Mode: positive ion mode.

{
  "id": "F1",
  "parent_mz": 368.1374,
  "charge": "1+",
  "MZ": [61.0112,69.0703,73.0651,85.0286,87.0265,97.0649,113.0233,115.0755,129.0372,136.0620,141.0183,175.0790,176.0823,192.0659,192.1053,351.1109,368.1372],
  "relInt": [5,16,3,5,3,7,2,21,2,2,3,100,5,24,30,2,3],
  "assignment": ["C2H5S+","C5H9+","","C4H5O2+","","C6H9O+","","C6H11O2+","","","","C8H15O2S+","","C10H10NO3+","C8H18NO2S+","","C14H26NO8S+ (precursor)"]
}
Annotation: Precursor ion composition C14H26NO8S+; no structure assigned. RT = 87 s

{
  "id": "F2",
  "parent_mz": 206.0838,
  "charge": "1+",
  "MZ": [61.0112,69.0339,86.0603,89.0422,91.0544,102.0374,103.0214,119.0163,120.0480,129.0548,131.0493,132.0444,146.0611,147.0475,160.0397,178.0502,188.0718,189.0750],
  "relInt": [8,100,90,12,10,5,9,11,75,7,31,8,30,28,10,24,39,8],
  "assignment": ["C2H5S+","C4H5O+","C4H8NO+","C4H9S+","C7H7+","C4H8NS+","C4H7OS+","C4H7O2S+ (C4H9NO lost)","C4H10NOS+ (C4H6O2 lost)","C6H9O3+ (C2H7NS lost)","","","","C6H11O2S+ (C2H5NO lost)","","","",""]
}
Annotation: Likely formula C8H15NO3S ([M+H]+, ion C8H16NO3S+). RT = 89 s

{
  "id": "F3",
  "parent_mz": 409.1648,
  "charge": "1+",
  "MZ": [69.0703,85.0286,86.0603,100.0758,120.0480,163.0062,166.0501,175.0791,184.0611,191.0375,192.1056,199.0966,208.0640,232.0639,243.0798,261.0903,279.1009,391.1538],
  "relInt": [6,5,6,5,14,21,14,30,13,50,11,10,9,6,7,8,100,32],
  "assignment": ["C5H9+","C4H5O2+","C4H8NO+","C5H10NO+","C4H10NOS+","C5H7O4S+","C8H8NO3+","C8H15O2S+","C8H10NO4+","C7H11O4S+","C8H18NO2S+","C10H15O4+","C7H14NO4S+","C9H14NO4S+","C10H15N2O3S+","C10H17N2O4S+","C10H19N2O5S+","C16H27N2O7S+ (H2O lost)"]
}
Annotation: Likely formula C16H28N2O8S ([M+H]+, ion C16H29N2O8S+). RT = 110 s

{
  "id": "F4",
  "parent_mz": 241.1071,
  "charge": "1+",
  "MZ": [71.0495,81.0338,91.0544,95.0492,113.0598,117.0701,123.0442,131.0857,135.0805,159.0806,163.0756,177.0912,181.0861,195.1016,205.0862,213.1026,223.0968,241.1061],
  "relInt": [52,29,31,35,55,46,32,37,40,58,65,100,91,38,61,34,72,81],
  "assignment": ["C4H7O+","C5H5O+","C7H7+","C6H7O+","C6H9O2+","C9H9+","C7H7O2+","C10H11+","C9H11O+","C11H11O+ (CH6O4 lost)","C10H11O2+ (C2H6O3 lost)","C11H13O2+ (CH2O2 + H2O lost)","C10H13O3+ (C2H4O2 lost)","C11H15O3+ (CH2O2 lost)","C12H13O3+ (2 H2O lost)","","C12H15O4+ (H2O lost)","C12H17O5+ (precursor)"]
}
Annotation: Likely formula C12H16O5 ([M+H]+, ion C12H17O5+). RT = 122 s

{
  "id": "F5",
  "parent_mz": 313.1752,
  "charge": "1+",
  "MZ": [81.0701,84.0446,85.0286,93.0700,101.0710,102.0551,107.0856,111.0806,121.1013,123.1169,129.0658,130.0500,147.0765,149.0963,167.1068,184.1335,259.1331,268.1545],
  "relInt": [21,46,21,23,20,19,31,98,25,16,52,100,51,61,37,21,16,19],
  "assignment": ["C6H9+","C4H6NO+","C4H5O2+","C7H9+","C4H9N2O+","","C8H11+","C7H11O+","C9H13+","C9H15+","C5H9N2O2+","C5H8NO3+","C5H11N2O3+","C10H13O+","C10H15O2+","C10H18NO2+","",""]
}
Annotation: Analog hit: FA 10:2 amide of glutamine | [M+H]+ | delta +15.9949 | +O. Ion C15H25N2O5+, neutral C15H24N2O5. Suggests an extra oxygen (hydroxylated or oxidized form). The formula is firmer than the structure. RT = 128 s

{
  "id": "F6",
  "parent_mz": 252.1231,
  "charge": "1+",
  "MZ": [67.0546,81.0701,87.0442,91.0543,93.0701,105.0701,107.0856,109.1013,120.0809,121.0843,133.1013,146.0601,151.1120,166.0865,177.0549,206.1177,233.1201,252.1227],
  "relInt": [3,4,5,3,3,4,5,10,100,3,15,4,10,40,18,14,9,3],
  "assignment": ["C5H7+","C6H9+","C4H7O2+","C7H7+","C7H9+","C8H9+","C8H11+","C8H13+","C8H10N+","","C10H13+","","C10H15O+","C9H12NO2+ (C4H6O2 lost)","C10H9O3+ (C3H9NO lost)","C12H16NO2+ (CH2O2 lost)","","C13H18NO4+ (precursor)"]
}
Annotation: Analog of Phe-C4:0 (CCCC(=O)NC(Cc1ccccc1)C(=O)O); mass difference +15.9949, +O. Ion C13H18NO4+, neutral C13H17NO4. The link is tentative. RT = 137 s

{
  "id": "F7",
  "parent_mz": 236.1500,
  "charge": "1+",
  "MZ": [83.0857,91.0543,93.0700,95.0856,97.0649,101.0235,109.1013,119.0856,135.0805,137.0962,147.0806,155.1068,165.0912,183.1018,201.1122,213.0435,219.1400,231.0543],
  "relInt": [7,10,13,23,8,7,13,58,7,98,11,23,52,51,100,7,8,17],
  "assignment": ["C6H11+","C7H7+","C7H9+","C7H11+","C6H9O+","C4H5O3+","C8H13+","C9H11+","C9H11O+","C9H13O+ (CH9NO4 lost)","C10H11O+ (H11NO4 lost)","C9H15O2+ (CH7NO3 lost)","C10H13O2+ (H9NO3 lost)","C10H15O3+ (2 H2O + NH3 lost)","C10H17O4+ (H2O + NH3 lost)","","",""]
}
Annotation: Likely formula C10H18O5 ([M+NH4]+, ion C10H22NO5+). Class: Hydroxy acids and derivatives. RT = 139 s.
Ranked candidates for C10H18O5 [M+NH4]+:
  Hydroxysebacic acid, O=C(O)CCCCCCC(O)CC(=O)O 20%
  4-hydroxydecanedioic acid, O=C(O)CCCCCC(O)CCC(=O)O 4%
  not listed 76%

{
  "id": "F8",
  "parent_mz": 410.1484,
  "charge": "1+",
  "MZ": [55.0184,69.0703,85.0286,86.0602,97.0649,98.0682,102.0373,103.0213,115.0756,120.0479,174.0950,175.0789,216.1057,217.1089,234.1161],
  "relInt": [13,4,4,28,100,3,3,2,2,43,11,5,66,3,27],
  "assignment": ["C3H3O+","C5H9+","","C4H8NO+","C6H9O+","","","","","C4H10NOS+","C8H16NOS+","C8H15O2S+","C10H18NO2S+","","C10H20NO3S+"]
}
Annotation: Likely formula C16H27NO9S ([M+H]+, ion C16H28NO9S+). Class: Fatty Acyls. RT = 140 s

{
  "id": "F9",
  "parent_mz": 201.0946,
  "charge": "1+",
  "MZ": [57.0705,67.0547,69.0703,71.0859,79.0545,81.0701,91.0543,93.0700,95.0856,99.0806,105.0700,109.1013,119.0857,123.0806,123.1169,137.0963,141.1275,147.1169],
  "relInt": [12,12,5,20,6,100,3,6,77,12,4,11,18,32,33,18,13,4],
  "assignment": ["C4H9+","C5H7+","C5H9+","C5H11+","C6H7+","C6H9+","","C7H9+","C7H11+","C6H11O+","C8H9+ (C2H8O2S lost)","C8H13+ (C2H4O2S lost)","C9H11+ (CH6O2S lost)","C8H11O+ (C2H6OS lost)","C9H15+ (CH2O2S lost)","C9H13O+ (CH4OS lost)","C9H17O+ (COS lost)",""]
}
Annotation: Ion formula C10H17O2S+; adduct and structure open. RT = 149 s

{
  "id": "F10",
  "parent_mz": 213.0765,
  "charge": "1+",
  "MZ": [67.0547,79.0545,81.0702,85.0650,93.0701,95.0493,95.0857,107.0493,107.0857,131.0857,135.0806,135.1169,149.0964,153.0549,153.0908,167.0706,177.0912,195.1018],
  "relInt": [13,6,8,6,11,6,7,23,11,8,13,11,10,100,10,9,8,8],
  "assignment": ["C5H7+","C6H7+","C6H9+","C5H9O+","C7H9+","C6H7O+","C7H11+","C7H7O+","C8H11+","","C9H11O+ (CH2O4 lost)","","","C8H9O3+ (C2H4O2 lost)","","C9H11O3+ (CH2O2 lost)","",""]
}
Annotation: Best ion formula, uncertain: C10H13O5+. This ion alone may not settle the call. RT = 151 s

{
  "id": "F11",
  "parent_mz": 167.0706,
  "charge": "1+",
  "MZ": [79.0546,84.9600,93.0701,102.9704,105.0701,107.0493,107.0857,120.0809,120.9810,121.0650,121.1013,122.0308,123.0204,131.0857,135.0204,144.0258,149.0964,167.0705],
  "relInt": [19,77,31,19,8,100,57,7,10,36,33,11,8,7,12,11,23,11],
  "assignment": ["C6H7+ (C3H4O3 lost)","","C7H9+ (C2H2O3 lost)","","C8H9+ (CH2O3 lost)","C7H7O+ (C2H4O2 lost)","","","","C8H9O+ (CH2O2 lost)","","","","","","","","C9H11O3+ (precursor)"]
}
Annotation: Ion formula C9H11O3+; adduct and structure open. RT = 152 s.
Ranked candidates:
  COc1cc(CO)cc(OC)c1O as [M+H-H2O]+ 6%
  2,4-Dimethoxybenzaldehyde, COc1ccc(C=O)c(OC)c1 as [M+H]+ 4%
  not listed 90%

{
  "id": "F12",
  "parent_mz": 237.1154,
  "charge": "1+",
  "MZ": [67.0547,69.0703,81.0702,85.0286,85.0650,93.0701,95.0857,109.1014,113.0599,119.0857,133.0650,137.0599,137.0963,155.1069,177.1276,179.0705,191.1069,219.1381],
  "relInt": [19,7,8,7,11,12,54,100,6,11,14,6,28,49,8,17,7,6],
  "assignment": ["C5H7+","C5H9+","C6H9+","C4H5O2+","C5H9O+","C7H9+","C7H11+","C8H13+","C6H9O2+","C9H11+","C9H9O+","C8H9O2+","C9H13O+","C9H15O2+ (CH6O2S lost)","","","",""]
}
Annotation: Likely formula C10H20O4S ([M+H]+, ion C10H21O4S+). RT = 154 s.
Ranked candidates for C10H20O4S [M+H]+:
  C[S+]([O-])CCCCCCC(O)CC(=O)O (in silico) 7%
  C[S+]([O-])CCCCCC(O)CCC(=O)O (in silico) 4%
  not listed 89%

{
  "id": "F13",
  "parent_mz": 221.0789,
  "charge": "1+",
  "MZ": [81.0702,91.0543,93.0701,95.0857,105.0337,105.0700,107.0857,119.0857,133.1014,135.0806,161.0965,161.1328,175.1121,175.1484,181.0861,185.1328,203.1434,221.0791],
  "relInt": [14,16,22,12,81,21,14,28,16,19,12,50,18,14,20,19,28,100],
  "assignment": ["C6H9+","C7H7+","C7H9+","C7H11+","C7H5O+","C8H9+","C8H11+","C9H11+","","C9H11O+ (CH3NaO3 lost)","","","","","C10H13O3+ (HNaO lost)","","","C10H14NaO4+ (precursor)"]
}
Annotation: Likely formula C10H14O4 ([M+Na]+, ion C10H14NaO4+). This ion alone may not settle the call. RT = 155 s

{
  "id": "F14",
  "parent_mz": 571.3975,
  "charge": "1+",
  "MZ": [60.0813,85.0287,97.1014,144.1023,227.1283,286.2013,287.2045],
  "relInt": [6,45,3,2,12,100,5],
  "assignment": ["C3H10N+","C4H5O2+","","","C12H19O4+","C15H28NO4+",""]
}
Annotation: Ion formula C30H55N2O8+; adduct and structure open. Class: Fatty Acyls. RT = 176 s

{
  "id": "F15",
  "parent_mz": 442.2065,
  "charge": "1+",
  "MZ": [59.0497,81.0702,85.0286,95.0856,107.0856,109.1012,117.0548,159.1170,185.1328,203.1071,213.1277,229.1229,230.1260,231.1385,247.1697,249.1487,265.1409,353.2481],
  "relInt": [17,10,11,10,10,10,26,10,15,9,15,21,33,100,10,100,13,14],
  "assignment": ["C3H7O+","C6H9+","C4H5O2+","C7H11+","C8H11+","C8H13+","C5H9O3+","C12H15+","C14H17+","C13H15O2+","C15H17O+","C15H17O2+","","C15H19O2+","C16H23O2+","C15H21O3+","",""]
}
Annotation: Likely formula C21H28O9 ([M+NH4]+, ion C21H32NO9+). RT = 203 s

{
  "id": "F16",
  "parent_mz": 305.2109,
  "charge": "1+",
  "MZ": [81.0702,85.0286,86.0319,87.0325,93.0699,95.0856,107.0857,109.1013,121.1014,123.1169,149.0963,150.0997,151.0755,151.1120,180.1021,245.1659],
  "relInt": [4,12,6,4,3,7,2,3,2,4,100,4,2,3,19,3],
  "assignment": ["C6H9+","","","","C7H9+","C7H11+","C8H11+","C8H13+","C9H13+","C9H15+","C10H13O+","","","C10H15O+","",""]
}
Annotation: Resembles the [M+H]+ spectrum of 5'-Carboxy-alpha-chromanol (Cc1c(C)c2c(c(C)c1O)CCC(C)(CCCC(C)C(=O)O)O2, m/z 321.2060); the precursor differs by -O. Likely C19H28O3, observed as [M+H]+. The link is tentative. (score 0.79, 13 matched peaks). RT = 217 s

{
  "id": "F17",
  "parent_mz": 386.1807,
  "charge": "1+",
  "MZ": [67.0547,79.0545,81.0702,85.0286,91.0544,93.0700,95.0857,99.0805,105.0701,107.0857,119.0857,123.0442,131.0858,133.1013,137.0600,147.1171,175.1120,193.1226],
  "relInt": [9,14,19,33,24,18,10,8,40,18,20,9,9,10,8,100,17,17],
  "assignment": ["C5H7+","C6H7+","C6H9+","C4H5O2+","C7H7+","C7H9+","C7H11+","C6H11O+","C8H9+","C8H11+","C9H11+","C7H7O2+","C10H11+","C10H13+","C8H9O2+","C11H15+","C12H15O+","C12H17O2+"]
}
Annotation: Likely formula C18H24O8 ([M+NH4]+, ion C18H28NO8+). Class: Organooxygen compounds. RT = 223 s

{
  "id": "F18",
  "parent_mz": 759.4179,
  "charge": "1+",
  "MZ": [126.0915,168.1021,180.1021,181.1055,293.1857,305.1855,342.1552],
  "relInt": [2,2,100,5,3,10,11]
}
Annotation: No annotation. RT = 231 s

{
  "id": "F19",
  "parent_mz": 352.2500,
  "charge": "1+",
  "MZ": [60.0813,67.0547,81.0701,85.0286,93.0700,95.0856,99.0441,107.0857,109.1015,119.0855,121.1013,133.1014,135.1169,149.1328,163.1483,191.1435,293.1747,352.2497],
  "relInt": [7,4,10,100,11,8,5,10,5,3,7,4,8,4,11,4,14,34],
  "assignment": ["C3H10N+","C5H7+","C6H9+","C4H5O2+","C7H9+","C7H11+","C5H7O2+","C8H11+","C8H13+","","C9H13+","C10H13+","C10H15+","C11H17+","C12H19+","","C17H25O4+ (C3H9N lost)","C20H34NO4+ (precursor)"]
}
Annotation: Fragments are those of a acylcarnitine. Mass fits CAR 13:3, C20H33NO4, as [M+H]+. RT = 249 s

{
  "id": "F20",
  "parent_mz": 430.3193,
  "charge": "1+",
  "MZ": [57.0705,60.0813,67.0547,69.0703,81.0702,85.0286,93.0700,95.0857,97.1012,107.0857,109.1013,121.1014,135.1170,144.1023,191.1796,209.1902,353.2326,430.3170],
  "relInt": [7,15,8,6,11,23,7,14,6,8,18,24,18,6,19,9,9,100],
  "assignment": ["C4H9+","C3H10N+","C5H7+","C5H9+","C6H9+","C4H5O2+","C7H9+","C7H11+","C7H13+","C8H11+","C8H13+","C9H13+","C10H15+","C7H14NO2+","C14H23+","C14H25O+","C20H33O5+ (C3H11NO lost)","C23H44NO6+ (precursor)"]
}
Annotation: Likely formula C23H43NO6 ([M+H]+, ion C23H44NO6+). Class: Fatty Acyls. RT = 253 s

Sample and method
Organism: Homo sapiens
Mass spectrometer: Q Exactive
This injection: extract: methanol; method: C18 positive ESI, Q Exactive; clinical group: healthy; material: urine
Dataset: Amerindians UrbanizationGradient
